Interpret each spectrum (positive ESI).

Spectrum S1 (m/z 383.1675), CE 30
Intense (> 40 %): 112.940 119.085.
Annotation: The ion is C17H28NaO8+. Another ion of the same compound would help confirm this. It comes off at 5.0 min.
Peak assignments: 119.085 C9H11+

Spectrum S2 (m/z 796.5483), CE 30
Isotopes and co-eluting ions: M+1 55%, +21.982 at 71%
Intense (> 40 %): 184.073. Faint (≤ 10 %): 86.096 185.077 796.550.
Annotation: Likely formula C44H78NO9P ([M+H]+, ion C44H79NO9P+). Likely class: Glycerophospholipids. It comes off at 5.3 min.
Peak assignments: 86.096 C5H12N+; 184.073 C5H15NO4P+; 796.550 C44H79NO9P+ (precursor)

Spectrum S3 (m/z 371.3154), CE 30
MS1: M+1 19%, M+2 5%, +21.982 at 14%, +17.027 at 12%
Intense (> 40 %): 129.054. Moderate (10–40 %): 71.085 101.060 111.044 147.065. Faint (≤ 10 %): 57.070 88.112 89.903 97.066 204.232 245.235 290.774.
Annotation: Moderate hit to Di(2-ethylhexyl) adipate, CCCCC(CC)COC(=O)CCCCC(=O)OCC(CC)CCCC; C22H42O4 as [M+H]+. The formula is firmer than the structure. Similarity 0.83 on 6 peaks. It comes off at 5.2 min.
Peak assignments: 57.070 C4H9+; 71.085 C5H11+; 101.060 C5H9O2+; 111.044 C6H7O2+; 129.054 C6H9O3+; 147.065 C6H11O4+

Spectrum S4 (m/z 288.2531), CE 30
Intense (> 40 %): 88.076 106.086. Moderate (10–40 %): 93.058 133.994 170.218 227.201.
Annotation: [M+H]+ of C16H33NO3: Lauryl diethanolamide, CCCCCCCCCCCC(=O)N(CCO)CCO, or an isomer much like it. It comes off at 5.2 min.
Possible structures for C16H33NO3 [M+H]+ (probability): Lauryl diethanolamide, CCCCCCCCCCCC(=O)N(CCO)CCO, p=15%; none of these, p=85%
Peak assignments: 88.076 C4H10NO+; 93.058 C6H7N+•; 106.086 C4H12NO2+; 227.201 C14H27O2+ (C2H7NO lost)

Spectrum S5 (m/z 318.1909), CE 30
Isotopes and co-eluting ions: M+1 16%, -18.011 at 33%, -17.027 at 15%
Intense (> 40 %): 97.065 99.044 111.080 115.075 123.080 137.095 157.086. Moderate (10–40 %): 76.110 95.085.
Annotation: Tentative composition C15H28NO6+. It comes off at 5.2 min.
Peak assignments: 95.085 C7H11+; 97.065 C6H9O+; 99.044 C5H7O2+; 111.080 C7H11O+; 115.075 C6H11O2+; 123.080 C8H11O+; 137.095 C9H13O+; 157.086 C8H13O3+

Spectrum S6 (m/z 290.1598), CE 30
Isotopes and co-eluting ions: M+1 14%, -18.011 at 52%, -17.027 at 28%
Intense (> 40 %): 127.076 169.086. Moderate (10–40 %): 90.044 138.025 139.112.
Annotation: The ion is C13H24NO6+. It comes off at 5.1 min.
Possible structures for C13H23NO6 [M+H]+ (probability): diethyl 2-[(2S)-4-methyl-1-nitropentan-2-yl]propanedioate, CCOC(=O)C(C(=O)OCC)C(CC(C)C)C[N+](=O)[O-], p=26%; none of these, p=74%
Peak assignments: 127.076 C7H11O2+; 139.112 C9H15O+; 169.086 C9H13O3+

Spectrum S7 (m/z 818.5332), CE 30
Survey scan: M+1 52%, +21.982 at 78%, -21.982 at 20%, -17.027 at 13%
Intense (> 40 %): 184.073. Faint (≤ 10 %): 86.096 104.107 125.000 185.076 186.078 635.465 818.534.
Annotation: Lipid PC 38:8;O (C46H76NO9P, [M+H]+); chains and positions are not fixed. It comes off at 5.0 min.
Peak assignments: 86.096 C5H12N+; 184.073 C5H15NO4P+; 818.534 C46H77NO9P+ (precursor)

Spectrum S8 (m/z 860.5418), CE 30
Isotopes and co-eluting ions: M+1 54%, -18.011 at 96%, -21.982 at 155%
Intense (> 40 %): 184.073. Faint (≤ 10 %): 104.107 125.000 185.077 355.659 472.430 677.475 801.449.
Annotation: The ion is C46H80NNaO10P+. Another ion of the same compound would help confirm this. It comes off at 5.1 min.

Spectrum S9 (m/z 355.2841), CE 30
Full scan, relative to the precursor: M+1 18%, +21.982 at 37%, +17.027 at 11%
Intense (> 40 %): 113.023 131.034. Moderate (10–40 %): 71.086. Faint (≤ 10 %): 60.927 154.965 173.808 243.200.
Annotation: Likely formula C21H38O4 ([M+H]+, ion C21H39O4+). It comes off at 5.3 min.
Peak assignments: 71.086 C5H11+; 113.023 C5H5O3+; 131.034 C5H7O4+

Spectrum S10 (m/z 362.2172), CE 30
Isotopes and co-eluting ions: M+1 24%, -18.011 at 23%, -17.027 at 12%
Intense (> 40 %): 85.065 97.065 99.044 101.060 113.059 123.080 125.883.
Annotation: The ion is C17H32NO7+. It comes off at 5.0 min.
Possible structures for C17H28O7 [M+NH4]+ (probability): [6-oxo-6-(2-prop-2-enoyloxyethoxy)hexyl] 6-hydroxyhexanoate, C=CC(=O)OCCOC(=O)CCCCCOC(=O)CCCCCO, p=11%; C=CC(=O)OCCCOC(C1COC(C)(C)O1)C1COC(C)(C)O1, p=4%; none of these, p=85%
Peak assignments: 85.065 C5H9O+; 97.065 C6H9O+; 99.044 C5H7O2+; 101.060 C5H9O2+; 113.059 C6H9O2+; 123.080 C8H11O+

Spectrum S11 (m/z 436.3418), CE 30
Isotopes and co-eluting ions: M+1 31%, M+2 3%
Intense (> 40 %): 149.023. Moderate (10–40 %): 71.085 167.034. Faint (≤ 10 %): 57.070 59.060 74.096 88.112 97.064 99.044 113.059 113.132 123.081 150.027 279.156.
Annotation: Likely formula C26H42O4 ([M+NH4]+, ion C26H46NO4+). It comes off at 5.3 min.
Peak assignments: 57.070 C4H9+; 71.085 C5H11+; 149.023 C8H5O3+; 167.034 C8H7O4+

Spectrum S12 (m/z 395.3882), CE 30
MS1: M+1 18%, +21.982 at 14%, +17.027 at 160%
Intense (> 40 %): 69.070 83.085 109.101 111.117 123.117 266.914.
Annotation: The ion is C26H51O2+. It comes off at 5.1 min.
Peak assignments: 69.070 C5H9+; 83.085 C6H11+; 109.101 C8H13+; 111.117 C8H15+; 123.117 C9H15+

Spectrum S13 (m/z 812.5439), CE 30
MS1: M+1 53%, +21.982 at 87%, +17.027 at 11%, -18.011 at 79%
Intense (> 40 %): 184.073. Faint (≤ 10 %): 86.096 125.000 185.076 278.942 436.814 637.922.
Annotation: The ion is C44H79NO10P+. It comes off at 5.1 min.
Peak assignments: 184.073 C5H15NO4P+

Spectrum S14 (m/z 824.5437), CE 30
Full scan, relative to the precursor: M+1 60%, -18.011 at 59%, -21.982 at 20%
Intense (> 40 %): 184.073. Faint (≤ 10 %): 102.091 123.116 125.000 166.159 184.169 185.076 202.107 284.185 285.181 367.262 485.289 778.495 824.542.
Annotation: The ion is C45H79NO10P+. It comes off at 5.1 min.
Peak assignments: 102.091 C5H12NO+; 123.116 C9H15+; 184.073 C5H15NO4P+; 202.107 C9H16NO4+; 824.542 C45H79NO10P+ (precursor)

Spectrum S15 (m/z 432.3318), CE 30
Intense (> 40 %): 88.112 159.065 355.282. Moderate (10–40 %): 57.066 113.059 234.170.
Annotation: The ion is C23H46NO6+. It comes off at 5.1 min.
Peak assignments: 113.059 C6H9O2+; 159.065 C7H11O4+; 234.170 C11H24NO4+

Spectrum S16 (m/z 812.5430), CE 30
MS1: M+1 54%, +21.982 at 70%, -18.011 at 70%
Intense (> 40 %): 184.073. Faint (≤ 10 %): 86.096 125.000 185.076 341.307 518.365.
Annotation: The ion is C44H79NO10P+. It comes off at 5.0 min.
Peak assignments: 86.096 C5H12N+; 184.073 C5H15NO4P+

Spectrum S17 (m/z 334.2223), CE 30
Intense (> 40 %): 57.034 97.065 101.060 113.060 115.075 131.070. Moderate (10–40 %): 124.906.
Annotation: The ion is C16H32NO6+. It comes off at 5.0 min.
Peak assignments: 57.034 C3H5O+; 97.065 C6H9O+; 101.060 C5H9O2+; 113.060 C6H9O2+; 115.075 C6H11O2+; 131.070 C6H11O3+

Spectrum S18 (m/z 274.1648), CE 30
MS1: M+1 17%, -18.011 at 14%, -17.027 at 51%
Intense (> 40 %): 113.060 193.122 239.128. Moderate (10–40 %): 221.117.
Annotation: The ion is C13H24NO5+. It comes off at 5.2 min.
Peak assignments: 113.060 C6H9O2+; 193.122 C12H17O2+ (CH7NO3 lost); 221.117 C13H17O3+ (2 H2O + NH3 lost); 239.128 C13H19O4+ (H2O + NH3 lost)

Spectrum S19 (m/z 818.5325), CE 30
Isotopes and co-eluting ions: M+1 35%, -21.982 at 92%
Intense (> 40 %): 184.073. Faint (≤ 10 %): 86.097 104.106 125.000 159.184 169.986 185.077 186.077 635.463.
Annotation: Lipid PC 38:8;O (C46H76NO9P, [M+H]+); chains and positions are not fixed. It comes off at 5.2 min.
Peak assignments: 184.073 C5H15NO4P+

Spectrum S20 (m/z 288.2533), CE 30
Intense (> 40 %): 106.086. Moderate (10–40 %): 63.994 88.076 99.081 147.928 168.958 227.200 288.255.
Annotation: [M+H]+ of C16H33NO3: Lauryl diethanolamide, CCCCCCCCCCCC(=O)N(CCO)CCO, or an isomer much like it. It comes off at 5.0 min.
Possible structures for C16H33NO3 [M+H]+ (probability): Lauryl diethanolamide, CCCCCCCCCCCC(=O)N(CCO)CCO, p=15%; none of these, p=85%
Peak assignments: 88.076 C4H10NO+; 99.081 C6H11O+; 106.086 C4H12NO2+; 227.200 C14H27O2+ (C2H7NO lost); 288.255 C16H34NO3+ (precursor)

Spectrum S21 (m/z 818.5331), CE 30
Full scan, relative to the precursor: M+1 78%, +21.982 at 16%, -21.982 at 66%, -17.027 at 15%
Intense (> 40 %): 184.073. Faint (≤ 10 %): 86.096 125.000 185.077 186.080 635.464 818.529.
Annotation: Lipid PC 38:8;O (C46H76NO9P, [M+H]+); chains and positions are not fixed. It comes off at 5.1 min.
Peak assignments: 184.073 C5H15NO4P+; 818.529 C46H77NO9P+ (precursor)

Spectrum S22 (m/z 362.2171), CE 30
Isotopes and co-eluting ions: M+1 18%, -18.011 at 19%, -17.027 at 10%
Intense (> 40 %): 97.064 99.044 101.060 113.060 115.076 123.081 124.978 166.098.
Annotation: The ion is C17H32NO7+. It comes off at 5.2 min.
Possible structures for C17H28O7 [M+NH4]+ (probability): [6-oxo-6-(2-prop-2-enoyloxyethoxy)hexyl] 6-hydroxyhexanoate, C=CC(=O)OCCOC(=O)CCCCCOC(=O)CCCCCO, p=11%; C=CC(=O)OCCCOC(C1COC(C)(C)O1)C1COC(C)(C)O1, p=4%; none of these, p=85%
Peak assignments: 97.064 C6H9O+; 99.044 C5H7O2+; 101.060 C5H9O2+; 113.060 C6H9O2+; 115.076 C6H11O2+; 123.081 C8H11O+; 166.098 C10H14O2+•

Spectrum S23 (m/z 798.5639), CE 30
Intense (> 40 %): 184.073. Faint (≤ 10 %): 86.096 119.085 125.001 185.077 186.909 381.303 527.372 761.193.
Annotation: Lipid PC 36:4;O (C44H80NO9P, [M+H]+); chains and positions are not fixed. It comes off at 5.2 min.
Peak assignments: 86.096 C5H12N+; 184.073 C5H15NO4P+

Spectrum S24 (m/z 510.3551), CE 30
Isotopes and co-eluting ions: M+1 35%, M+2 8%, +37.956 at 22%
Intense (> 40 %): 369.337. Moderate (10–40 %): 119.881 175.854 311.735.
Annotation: The ion is C25H53NO7P+. It comes off at 5.2 min.
Peak assignments: 369.337 C23H45O3+

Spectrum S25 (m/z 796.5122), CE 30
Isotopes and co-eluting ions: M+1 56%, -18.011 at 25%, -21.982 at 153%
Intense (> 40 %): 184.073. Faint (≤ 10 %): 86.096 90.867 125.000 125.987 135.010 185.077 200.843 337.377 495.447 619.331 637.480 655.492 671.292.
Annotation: The ion is C43H75NO10P+. Likely class: Glycerophospholipids. It comes off at 5.0 min.
Possible structures for C43H75NO10P [M]+ (probability): CCCc1cc(C)c(CCCCCCCCC(=O)OCC(COP(=O)(O)OCC[N+](C)(C)C)OC(=O)CCCCCCCCc2oc(CCC)c(C)c2C)o1 (in silico), p=6%; CCCc1cc(C)c(CCCCCCCCC(=O)OC(COC(=O)CCCCCCCCc2oc(CCC)c(C)c2C)COP(=O)(O)OCC[N+](C)(C)C)o1 (in silico), p=5%; none of these, p=89%
Peak assignments: 184.073 C5H15NO4P+

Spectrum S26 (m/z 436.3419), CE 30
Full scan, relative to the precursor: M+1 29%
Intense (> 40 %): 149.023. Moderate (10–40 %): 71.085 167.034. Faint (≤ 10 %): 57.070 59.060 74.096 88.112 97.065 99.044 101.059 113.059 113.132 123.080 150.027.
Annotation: Likely formula C26H42O4 ([M+NH4]+, ion C26H46NO4+). Likely class: Benzene and substituted derivatives. It comes off at 5.2 min.
Peak assignments: 57.070 C4H9+; 71.085 C5H11+; 149.023 C8H5O3+; 167.034 C8H7O4+

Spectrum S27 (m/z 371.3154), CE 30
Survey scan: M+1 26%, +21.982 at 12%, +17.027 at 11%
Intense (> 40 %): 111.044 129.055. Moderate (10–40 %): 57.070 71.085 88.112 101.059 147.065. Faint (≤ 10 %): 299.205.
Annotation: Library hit: Di(2-ethylhexyl) adipate; C22H42O4; [M+H]+; CCCCC(CC)COC(=O)CCCCC(=O)OCC(CC)CCCC. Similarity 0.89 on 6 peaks. It comes off at 5.1 min.
Peak assignments: 57.070 C4H9+; 71.085 C5H11+; 101.059 C5H9O2+; 111.044 C6H7O2+; 129.055 C6H9O3+; 147.065 C6H11O4+

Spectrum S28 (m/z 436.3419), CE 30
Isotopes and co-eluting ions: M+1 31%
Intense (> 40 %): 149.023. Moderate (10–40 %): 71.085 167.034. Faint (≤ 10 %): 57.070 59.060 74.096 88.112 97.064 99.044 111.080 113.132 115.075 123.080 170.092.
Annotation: Likely formula C26H42O4 ([M+NH4]+, ion C26H46NO4+). It comes off at 5.1 min.
Peak assignments: 57.070 C4H9+; 71.085 C5H11+; 149.023 C8H5O3+; 167.034 C8H7O4+

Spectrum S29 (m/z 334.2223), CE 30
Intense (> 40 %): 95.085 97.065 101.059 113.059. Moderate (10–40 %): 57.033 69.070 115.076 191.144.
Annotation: The ion is C16H32NO6+. It comes off at 5.1 min.
Peak assignments: 57.033 C3H5O+; 69.070 C5H9+; 95.085 C7H11+; 97.065 C6H9O+; 101.059 C5H9O2+; 113.059 C6H9O2+; 115.076 C6H11O2+

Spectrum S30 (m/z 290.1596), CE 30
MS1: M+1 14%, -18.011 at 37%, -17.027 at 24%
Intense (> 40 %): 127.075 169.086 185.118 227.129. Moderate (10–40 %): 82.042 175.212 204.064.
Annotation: Likely formula C13H20O6 ([M+NH4]+, ion C13H24NO6+). It comes off at 5.2 min.
Peak assignments: 127.075 C7H11O2+; 169.086 C9H13O3+; 185.118 C10H17O3+

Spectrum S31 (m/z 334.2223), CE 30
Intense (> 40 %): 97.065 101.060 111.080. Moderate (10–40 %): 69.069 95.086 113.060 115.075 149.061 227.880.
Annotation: The ion is C16H32NO6+. It comes off at 5.2 min.
Peak assignments: 69.069 C5H9+; 95.086 C7H11+; 97.065 C6H9O+; 101.060 C5H9O2+; 111.080 C7H11O+; 113.060 C6H9O2+; 115.075 C6H11O2+

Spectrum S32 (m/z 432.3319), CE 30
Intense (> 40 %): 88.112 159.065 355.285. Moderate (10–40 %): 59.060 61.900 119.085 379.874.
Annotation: The ion is C23H46NO6+. It comes off at 5.0 min.
Peak assignments: 119.085 C9H11+; 159.065 C7H11O4+

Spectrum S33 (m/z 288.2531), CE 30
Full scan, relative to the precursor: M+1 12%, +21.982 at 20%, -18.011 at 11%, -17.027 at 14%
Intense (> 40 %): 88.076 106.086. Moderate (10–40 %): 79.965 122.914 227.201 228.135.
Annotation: [M+H]+ of C16H33NO3: Lauryl diethanolamide, CCCCCCCCCCCC(=O)N(CCO)CCO, or an isomer much like it. Likely class: Fatty Acyls. It comes off at 5.2 min.
Possible structures for C16H33NO3 [M+H]+ (probability): Lauryl diethanolamide, CCCCCCCCCCCC(=O)N(CCO)CCO, p=16%; none of these, p=84%
Peak assignments: 88.076 C4H10NO+; 106.086 C4H12NO2+

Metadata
MS platform: Thermo Orbitrap ID-X Tribrid
Study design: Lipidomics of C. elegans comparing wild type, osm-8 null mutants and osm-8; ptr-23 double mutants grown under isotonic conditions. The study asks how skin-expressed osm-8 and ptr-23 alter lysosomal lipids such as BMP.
Method: positive mode lipidomics, C18
Run type: pooled QC
This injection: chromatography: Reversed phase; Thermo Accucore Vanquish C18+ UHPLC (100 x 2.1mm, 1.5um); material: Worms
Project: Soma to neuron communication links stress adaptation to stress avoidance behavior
